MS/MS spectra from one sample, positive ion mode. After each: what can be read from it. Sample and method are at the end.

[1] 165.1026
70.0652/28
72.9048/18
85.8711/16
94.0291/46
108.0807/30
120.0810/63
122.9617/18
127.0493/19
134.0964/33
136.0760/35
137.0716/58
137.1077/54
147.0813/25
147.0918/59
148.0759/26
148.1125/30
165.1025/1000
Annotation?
Composition C9H13N2O+; not identified further. Possibly formed in the source. RT = 48 s.
Peak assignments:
m/z 70.0652 C4H8N+ (loss of C5H5NO)
m/z 94.0291 C5H4NO+ (loss of C4H9N)
m/z 108.0807 C7H10N+ (loss of C2H3NO)
m/z 120.0810 C8H10N+ (loss of CH3NO)
m/z 136.0760 C8H10NO+ (loss of CH3N)
m/z 137.0716 C7H9N2O+ (loss of C2H4)
m/z 137.1077 C8H13N2+ (loss of CO)
m/z 147.0918 C9H11N2+ (loss of H2O)
m/z 148.0759 C9H10NO+ (loss of NH3)
m/z 165.1025 C9H13N2O+ (precursor)

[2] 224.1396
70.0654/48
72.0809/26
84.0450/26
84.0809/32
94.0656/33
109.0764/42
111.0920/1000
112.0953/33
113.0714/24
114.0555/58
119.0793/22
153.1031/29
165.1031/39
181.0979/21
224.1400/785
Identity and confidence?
Composition C11H18N3O2+; not identified further. RT = 44 s.
Peak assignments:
m/z 70.0654 C4H8N+
m/z 109.0764 C6H9N2+
m/z 111.0920 C6H11N2+
m/z 114.0555 C5H8NO2+
m/z 224.1400 C11H18N3O2+ (precursor)

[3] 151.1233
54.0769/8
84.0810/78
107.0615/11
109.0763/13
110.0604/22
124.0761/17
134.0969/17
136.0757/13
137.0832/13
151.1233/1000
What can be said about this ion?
Composition C9H15N2+; not identified further. RT = 45 s.
Peak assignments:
m/z 84.0810 C5H10N+ (loss of C4H5N)
m/z 107.0615 C6H7N2+ (loss of C3H8)
m/z 109.0763 C6H9N2+ (loss of C3H6)
m/z 134.0969 C9H12N+ (loss of NH3)
m/z 151.1233 C9H15N2+ (precursor)

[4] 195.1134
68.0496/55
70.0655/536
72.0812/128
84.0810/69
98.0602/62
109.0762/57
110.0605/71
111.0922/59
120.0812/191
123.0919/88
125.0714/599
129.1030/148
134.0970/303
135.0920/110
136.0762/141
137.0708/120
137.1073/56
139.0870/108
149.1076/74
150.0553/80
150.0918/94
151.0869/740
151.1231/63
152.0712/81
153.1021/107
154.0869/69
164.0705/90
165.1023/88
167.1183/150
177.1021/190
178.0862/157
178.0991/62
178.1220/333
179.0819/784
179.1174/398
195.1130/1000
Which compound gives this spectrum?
Composition C10H15N2O2+; not identified further. RT = 46 s.
Peak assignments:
m/z 68.0496 C4H6N+
m/z 70.0655 C4H8N+
m/z 72.0812 C4H10N+
m/z 84.0810 C5H10N+
m/z 98.0602 C5H8NO+ (loss of C5H7NO)
m/z 109.0762 C6H9N2+ (loss of C4H6O2)
m/z 110.0605 C6H8NO+ (loss of C4H7NO)
m/z 111.0922 C6H11N2+ (loss of C4H4O2)
m/z 120.0812 C8H10N+ (loss of C2H5NO2)
m/z 123.0919 C7H11N2+ (loss of C3H4O2)
m/z 125.0714 C6H9N2O+ (loss of C4H6O)
m/z 129.1030 C6H13N2O+ (loss of C4H2O)
m/z 134.0970 C9H12N+ (loss of CH3NO2)
m/z 135.0920 C8H11N2+ (loss of C2H4O2)
m/z 136.0762 C8H10NO+ (loss of C2H5NO)
m/z 137.0708 C7H9N2O+ (loss of C3H6O)
m/z 137.1073 C8H13N2+ (loss of C2H2O2)
m/z 139.0870 C7H11N2O+ (loss of C3H4O)
m/z 149.1076 C9H13N2+ (loss of CH2O2)
m/z 150.0553 C8H8NO2+ (loss of C2H7N)
m/z 150.0918 C9H12NO+ (loss of CH3NO)
m/z 151.0869 C8H11N2O+ (loss of C2H4O)
m/z 151.1231 C9H15N2+ (loss of CO2)
m/z 152.0712 C8H10NO2+ (loss of C2H5N)
m/z 153.1021 C8H13N2O+ (loss of C2H2O)
m/z 154.0869 C8H12NO2+ (loss of C2H3N)
m/z 164.0705 C9H10NO2+ (loss of CH5N)
m/z 165.1023 C9H13N2O+ (loss of CH2O)
m/z 167.1183 C9H15N2O+ (loss of CO)
m/z 177.1021 C10H13N2O+ (loss of H2O)
m/z 178.0862 C10H12NO2+ (loss of NH3)
m/z 179.0819 C9H11N2O2+ (loss of CH4)
m/z 195.1130 C10H15N2O2+ (precursor)

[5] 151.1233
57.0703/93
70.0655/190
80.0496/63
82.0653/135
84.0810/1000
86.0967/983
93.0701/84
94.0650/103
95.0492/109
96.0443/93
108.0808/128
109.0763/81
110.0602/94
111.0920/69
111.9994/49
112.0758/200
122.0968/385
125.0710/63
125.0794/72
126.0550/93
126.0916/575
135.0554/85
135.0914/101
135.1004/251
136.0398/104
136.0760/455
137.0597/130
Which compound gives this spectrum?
Composition C9H15N2+; not identified further. RT = 49 s.
Peak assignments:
m/z 57.0703 C4H9+ (loss of C5H6N2)
m/z 70.0655 C4H8N+ (loss of C5H7N)
m/z 80.0496 C5H6N+ (loss of C4H9N)
m/z 82.0653 C5H8N+ (loss of C4H7N)
m/z 84.0810 C5H10N+ (loss of C4H5N)
m/z 86.0967 C5H12N+ (loss of C4H3N)
m/z 93.0701 C7H9+ (loss of C2H6N2)
m/z 94.0650 C6H8N+ (loss of C3H7N)
m/z 108.0808 C7H10N+ (loss of C2H5N)
m/z 109.0763 C6H9N2+ (loss of C3H6)
m/z 111.0920 C6H11N2+ (loss of C3H4)
m/z 122.0968 C8H12N+ (loss of CH3N)
m/z 135.0914 C8H11N2+ (loss of CH4)

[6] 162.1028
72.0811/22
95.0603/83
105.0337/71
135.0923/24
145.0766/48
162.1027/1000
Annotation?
Ion C9H12N3+, likely [M+H]+ of C9H11N3; structure open. RT = 43 s.
Ranked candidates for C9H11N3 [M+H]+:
3,5,12-triazatricyclo[7.2.1.02,7]dodeca-2,4,6-triene, c1ncc2c(n1)C1CCC(C2)N1, p=18%
4,6,12-triazatricyclo[7.2.1.02,7]dodeca-2,4,6-triene, c1ncc2c(n1)CC1CCC2N1, p=14%
hexane-1,3,6-tricarbonitrile, N#CCCCC(C#N)CCC#N, p=8%
none of these, p=60%
Peak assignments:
m/z 95.0603 C5H7N2+ (loss of C4H5N)
m/z 135.0923 C8H11N2+ (loss of HCN)
m/z 145.0766 C9H9N2+ (loss of NH3)
m/z 162.1027 C9H12N3+ (precursor)

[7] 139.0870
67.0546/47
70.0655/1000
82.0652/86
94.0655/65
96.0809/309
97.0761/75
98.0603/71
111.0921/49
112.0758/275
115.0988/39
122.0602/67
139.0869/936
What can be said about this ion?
Composition C7H11N2O+; not identified further. RT = 49 s.
Peak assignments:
m/z 67.0546 C5H7+ (loss of C2H4N2O)
m/z 70.0655 C4H8N+ (loss of C3H3NO)
m/z 82.0652 C5H8N+ (loss of C2H3NO)
m/z 94.0655 C6H8N+ (loss of CH3NO)
m/z 96.0809 C6H10N+ (loss of HNCO)
m/z 97.0761 C5H9N2+ (loss of C2H2O)
m/z 98.0603 C5H8NO+ (loss of C2H3N)
m/z 111.0921 C6H11N2+ (loss of CO)
m/z 112.0758 C6H10NO+ (loss of HCN)
m/z 122.0602 C7H8NO+ (loss of NH3)
m/z 139.0869 C7H11N2O+ (precursor)

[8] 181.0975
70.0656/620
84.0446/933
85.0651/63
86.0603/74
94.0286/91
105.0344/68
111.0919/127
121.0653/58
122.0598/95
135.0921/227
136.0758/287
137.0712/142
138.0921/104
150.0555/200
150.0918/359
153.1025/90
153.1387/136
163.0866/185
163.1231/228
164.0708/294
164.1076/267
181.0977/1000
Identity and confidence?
Composition C9H13N2O2+; not identified further. RT = 46 s.
Peak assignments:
m/z 70.0656 C4H8N+
m/z 84.0446 C4H6NO+ (loss of C5H7NO)
m/z 85.0651 C5H9O+ (loss of C4H4N2O)
m/z 86.0603 C4H8NO+ (loss of C5H5NO)
m/z 94.0286 C5H4NO+ (loss of C4H9NO)
m/z 105.0344 C7H5O+ (loss of C2H8N2O)
m/z 111.0919 C6H11N2+ (loss of C3H2O2)
m/z 121.0653 C8H9O+ (loss of CH4N2O)
m/z 122.0598 C7H8NO+ (loss of C2H5NO)
m/z 135.0921 C8H11N2+ (loss of CH2O2)
m/z 136.0758 C8H10NO+ (loss of CH3NO)
m/z 137.0712 C7H9N2O+ (loss of C2H4O)
m/z 138.0921 C8H12NO+ (loss of HNCO)
m/z 150.0555 C8H8NO2+ (loss of CH5N)
m/z 153.1025 C8H13N2O+ (loss of CO)
m/z 163.0866 C9H11N2O+ (loss of H2O)
m/z 164.0708 C9H10NO2+ (loss of NH3)
m/z 181.0977 C9H13N2O2+ (precursor)

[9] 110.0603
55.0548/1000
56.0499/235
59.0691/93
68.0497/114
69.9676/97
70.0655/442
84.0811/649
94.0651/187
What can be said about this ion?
Composition C6H8NO+; not identified further. RT = 49 s.
Peak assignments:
m/z 55.0548 C4H7+ (loss of C2HNO)
m/z 56.0499 C3H6N+ (loss of C3H2O)
m/z 68.0497 C4H6N+ (loss of C2H2O)

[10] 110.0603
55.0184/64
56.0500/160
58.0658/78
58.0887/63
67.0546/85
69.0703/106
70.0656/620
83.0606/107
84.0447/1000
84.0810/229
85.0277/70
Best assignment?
Composition C6H8NO+; not identified further. RT = 43 s.
Peak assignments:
m/z 55.0184 C3H3O+ (loss of C3H5N)
m/z 56.0500 C3H6N+ (loss of C3H2O)
m/z 67.0546 C5H7+ (loss of HNCO)
m/z 84.0447 C4H6NO+ (loss of C2H2)

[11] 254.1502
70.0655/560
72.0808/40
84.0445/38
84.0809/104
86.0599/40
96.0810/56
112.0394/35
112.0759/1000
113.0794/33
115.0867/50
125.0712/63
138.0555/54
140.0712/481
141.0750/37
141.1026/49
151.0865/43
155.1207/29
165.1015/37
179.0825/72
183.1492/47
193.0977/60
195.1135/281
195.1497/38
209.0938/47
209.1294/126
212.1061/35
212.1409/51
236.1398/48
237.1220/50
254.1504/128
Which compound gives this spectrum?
Ion C12H20N3O3+, likely [M+H]+ of C12H19N3O3; structure open. Class: Carboxylic acids and derivatives. RT = 47 s.
Ranked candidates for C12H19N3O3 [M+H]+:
CC(=O)N1CCCC1C(=O)N1CCCC1C(N)=O, p=49%
CC=C(NC(=O)C1CCCN1C(C)=O)C(=O)NC, p=3%
none of these, p=48%
Peak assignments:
m/z 70.0655 C4H8N+
m/z 72.0808 C4H10N+
m/z 84.0809 C5H10N+
m/z 86.0599 C4H8NO+
m/z 96.0810 C6H10N+
m/z 112.0759 C6H10NO+
m/z 115.0867 C5H11N2O+
m/z 125.0712 C6H9N2O+
m/z 138.0555 C7H8NO2+
m/z 140.0712 C7H10NO2+
m/z 141.1026 C7H13N2O+
m/z 151.0865 C8H11N2O+
m/z 179.0825 C9H11N2O2+ (loss of C3H9NO)
m/z 183.1492 C10H19N2O+ (loss of C2HNO2)
m/z 193.0977 C10H13N2O2+ (loss of C2H7NO)
m/z 195.1135 C10H15N2O2+ (loss of C2H5NO)
m/z 209.1294 C11H17N2O2+ (loss of CH3NO)
m/z 236.1398 C12H18N3O2+ (loss of H2O)
m/z 254.1504 C12H20N3O3+ (precursor)

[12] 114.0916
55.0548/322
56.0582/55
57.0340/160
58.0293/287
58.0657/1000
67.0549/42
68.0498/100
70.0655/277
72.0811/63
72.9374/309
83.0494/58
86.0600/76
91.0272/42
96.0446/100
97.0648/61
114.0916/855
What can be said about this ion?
Composition C6H12NO+; not identified further. RT = 48 s.
Peak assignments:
m/z 55.0548 C4H7+ (loss of C2H5NO)
m/z 57.0340 C3H5O+ (loss of C3H7N)
m/z 58.0293 C2H4NO+ (loss of C4H8)
m/z 58.0657 C3H8N+ (loss of C3H4O)
m/z 67.0549 C5H7+ (loss of CH5NO)
m/z 68.0498 C4H6N+ (loss of C2H6O)
m/z 70.0655 C4H8N+ (loss of C2H4O)
m/z 72.0811 C4H10N+ (loss of C2H2O)
m/z 83.0494 C5H7O+ (loss of CH5N)
m/z 86.0600 C4H8NO+ (loss of C2H4)
m/z 97.0648 C6H9O+ (loss of NH3)
m/z 114.0916 C6H12NO+ (precursor)

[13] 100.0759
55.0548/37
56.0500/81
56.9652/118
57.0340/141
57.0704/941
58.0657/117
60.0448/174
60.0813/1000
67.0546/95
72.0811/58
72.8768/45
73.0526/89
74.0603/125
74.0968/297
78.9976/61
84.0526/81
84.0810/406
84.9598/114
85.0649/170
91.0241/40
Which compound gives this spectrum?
Composition C5H10NO+; not identified further. RT = 48 s.
Ranked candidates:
Butyl isocyanate, CCCCN=C=O as [M+H]+, p=15%
Cyclopentenone, O=C1C=CCC1 as [M+NH4]+, p=4%
none of these, p=81%
Peak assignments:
m/z 56.0500 C3H6N+ (loss of C2H4O)
m/z 57.0340 C3H5O+ (loss of C2H5N)
m/z 57.0704 C4H9+ (loss of HNCO)
m/z 58.0657 C3H8N+ (loss of C2H2O)
m/z 60.0448 C2H6NO+ (loss of C3H4)
m/z 72.0811 C4H10N+ (loss of CO)
m/z 74.0603 C3H8NO+ (loss of C2H2)

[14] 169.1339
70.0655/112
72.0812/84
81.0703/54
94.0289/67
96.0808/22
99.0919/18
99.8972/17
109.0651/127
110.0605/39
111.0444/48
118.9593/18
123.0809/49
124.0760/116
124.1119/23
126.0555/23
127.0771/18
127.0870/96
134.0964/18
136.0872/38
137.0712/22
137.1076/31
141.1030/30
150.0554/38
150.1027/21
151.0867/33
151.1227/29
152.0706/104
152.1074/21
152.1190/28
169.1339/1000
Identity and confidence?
Composition C9H17N2O+; not identified further. Possibly formed in the source. RT = 43 s.
Peak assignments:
m/z 70.0655 C4H8N+ (loss of C5H9NO)
m/z 72.0812 C4H10N+ (loss of C5H7NO)
m/z 81.0703 C6H9+ (loss of C3H8N2O)
m/z 96.0808 C6H10N+ (loss of C3H7NO)
m/z 99.0919 C5H11N2+ (loss of C4H6O)
m/z 109.0651 C7H9O+ (loss of C2H8N2)
m/z 110.0605 C6H8NO+ (loss of C3H9N)
m/z 123.0809 C8H11O+ (loss of CH6N2)
m/z 124.0760 C7H10NO+ (loss of C2H7N)
m/z 124.1119 C8H14N+ (loss of CH3NO)
m/z 127.0870 C6H11N2O+ (loss of C3H6)
m/z 134.0964 C9H12N+ (loss of H2O + NH3)
m/z 137.1076 C8H13N2+ (loss of CH4O)
m/z 141.1030 C7H13N2O+ (loss of C2H4)
m/z 151.1227 C9H15N2+ (loss of H2O)
m/z 152.1074 C9H14NO+ (loss of NH3)
m/z 169.1339 C9H17N2O+ (precursor)

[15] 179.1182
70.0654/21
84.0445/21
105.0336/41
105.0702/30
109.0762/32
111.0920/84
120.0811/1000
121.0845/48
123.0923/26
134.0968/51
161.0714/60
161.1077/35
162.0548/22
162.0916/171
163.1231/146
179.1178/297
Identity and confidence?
Composition C10H15N2O+; not identified further. Possibly formed in the source. RT = 43 s.
Peak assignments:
m/z 105.0336 C7H5O+ (loss of C3H10N2)
m/z 111.0920 C6H11N2+ (loss of C4H4O)
m/z 120.0811 C8H10N+ (loss of C2H5NO)
m/z 134.0968 C9H12N+ (loss of CH3NO)
m/z 162.0916 C10H12NO+ (loss of NH3)
m/z 179.1178 C10H15N2O+ (precursor)

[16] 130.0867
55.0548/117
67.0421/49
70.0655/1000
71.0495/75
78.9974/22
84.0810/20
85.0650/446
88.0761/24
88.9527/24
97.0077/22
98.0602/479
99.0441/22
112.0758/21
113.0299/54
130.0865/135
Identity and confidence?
Composition C6H12NO2+; not identified further. RT = 47 s.
Peak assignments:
m/z 55.0548 C4H7+ (loss of C2H5NO2)
m/z 70.0655 C4H8N+ (loss of C2H4O2)
m/z 71.0495 C4H7O+ (loss of C2H5NO)
m/z 85.0650 C5H9O+ (loss of CH3NO)
m/z 98.0602 C5H8NO+ (loss of CH4O)
m/z 130.0865 C6H12NO2+ (precursor)

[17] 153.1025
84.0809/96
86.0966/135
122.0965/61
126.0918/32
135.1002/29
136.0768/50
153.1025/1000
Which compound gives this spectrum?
Composition C8H13N2O+; not identified further. RT = 48 s.
Peak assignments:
m/z 84.0809 C5H10N+ (loss of C3H3NO)
m/z 86.0966 C5H12N+ (loss of C3HNO)
m/z 126.0918 C7H12NO+ (loss of HCN)
m/z 136.0768 C8H10NO+ (loss of NH3)
m/z 153.1025 C8H13N2O+ (precursor)

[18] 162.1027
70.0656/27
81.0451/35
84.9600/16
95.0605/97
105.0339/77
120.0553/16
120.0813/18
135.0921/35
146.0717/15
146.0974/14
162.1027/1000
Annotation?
Composition C9H12N3+; not identified further. RT = 49 s.
Peak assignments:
m/z 70.0656 C4H8N+ (loss of C5H4N2)
m/z 81.0451 C4H5N2+ (loss of C5H7N)
m/z 95.0605 C5H7N2+ (loss of C4H5N)
m/z 120.0553 C6H6N3+ (loss of C3H6)
m/z 120.0813 C8H10N+ (loss of CH2N2)
m/z 135.0921 C8H11N2+ (loss of HCN)
m/z 146.0717 C8H8N3+ (loss of CH4)
m/z 162.1027 C9H12N3+ (precursor)

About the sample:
Organism: Homo sapiens
Mass spectrometer: Q Exactive
Preparation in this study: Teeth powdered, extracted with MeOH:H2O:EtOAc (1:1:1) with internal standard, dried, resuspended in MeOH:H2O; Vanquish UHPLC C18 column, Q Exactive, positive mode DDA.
Treatment: hydrogen peroxide bleaching
Method: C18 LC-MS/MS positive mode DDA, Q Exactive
Material: tooth crown (enamel and dentin)
Project: phase 3 300 human teeth samples
